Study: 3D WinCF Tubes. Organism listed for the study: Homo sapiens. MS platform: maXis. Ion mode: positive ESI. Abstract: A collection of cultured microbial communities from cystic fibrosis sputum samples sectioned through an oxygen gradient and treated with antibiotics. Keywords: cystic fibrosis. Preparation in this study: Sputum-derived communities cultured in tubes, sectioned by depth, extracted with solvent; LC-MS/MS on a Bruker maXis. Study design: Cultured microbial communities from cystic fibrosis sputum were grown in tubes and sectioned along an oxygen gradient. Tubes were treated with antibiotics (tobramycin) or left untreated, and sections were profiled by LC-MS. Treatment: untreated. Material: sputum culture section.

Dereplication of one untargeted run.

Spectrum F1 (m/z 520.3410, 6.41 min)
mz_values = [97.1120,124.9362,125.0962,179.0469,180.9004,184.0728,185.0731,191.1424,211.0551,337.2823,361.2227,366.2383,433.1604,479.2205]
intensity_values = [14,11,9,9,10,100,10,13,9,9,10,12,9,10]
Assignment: Composition C26H51NO7P+; not identified further.
Assigned peaks: 125.0962 C8H13O+; 191.1424 C13H19O+; 366.2383 C17H37NO5P+

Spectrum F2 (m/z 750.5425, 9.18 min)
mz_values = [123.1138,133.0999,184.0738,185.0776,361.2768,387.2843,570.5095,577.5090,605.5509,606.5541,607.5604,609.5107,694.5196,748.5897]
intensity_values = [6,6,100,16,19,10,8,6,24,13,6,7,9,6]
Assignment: Tentative composition C43H77NO7P+. Likely class: Glycerophospholipids.
Assigned peaks: 133.0999 C10H13+; 605.5509 C39H73O4+; 606.5541 C42H72NO+; 694.5196 C40H73NO6P+ loss of C3H4O

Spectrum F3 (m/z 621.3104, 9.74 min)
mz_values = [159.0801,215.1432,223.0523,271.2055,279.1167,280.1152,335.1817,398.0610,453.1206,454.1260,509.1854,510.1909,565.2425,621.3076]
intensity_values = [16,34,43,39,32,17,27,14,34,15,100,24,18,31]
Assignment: Ion C33H51O7P2+, likely [M+H]+ of C33H50O7P2; structure open.
Assigned peaks: 159.0801 C11H11O+; 215.1432 C15H19O+; 271.2055 C19H27O+; 279.1167 C22H15+; 453.1206 C21H27O7P2+; 509.1854 C25H35O7P2+; 565.2425 C29H43O7P2+ loss of C4H8; 621.3076 precursor
Possible structures for C33H50O7P2 [M+H]+ (probability): CC(C)(C)c1ccc(OP2OCC3(CO2)COP(=O)(Oc2ccc(C(C)(C)C)cc2C(C)(C)C)OC3)c(C(C)(C)C)c1 0.45; none of these 0.55

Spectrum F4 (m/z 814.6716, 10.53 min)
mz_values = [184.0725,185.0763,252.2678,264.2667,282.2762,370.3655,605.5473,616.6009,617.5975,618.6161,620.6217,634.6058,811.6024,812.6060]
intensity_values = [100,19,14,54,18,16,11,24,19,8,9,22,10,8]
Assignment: Formula only (level 4): ion C47H93NO7P+; adduct uncertain.
Assigned peaks: 252.2678 C17H34N+; 264.2667 C18H34N+; 282.2762 C18H36NO+; 370.3655 C23H48NO2+; 605.5473 C39H73O4+; 616.6009 C41H78NO2+; 618.6161 C41H80NO2+

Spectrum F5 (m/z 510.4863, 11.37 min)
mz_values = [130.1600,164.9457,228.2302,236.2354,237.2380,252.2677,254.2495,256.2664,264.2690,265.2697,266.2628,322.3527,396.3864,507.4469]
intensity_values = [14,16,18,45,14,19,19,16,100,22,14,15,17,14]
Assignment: ceramide; Cer 32:1;O2; C32H63NO3; [M+H]+.
Assigned peaks: 228.2302 C14H30NO+; 236.2354 C16H30N+; 252.2677 C17H34N+; 264.2690 C18H34N+
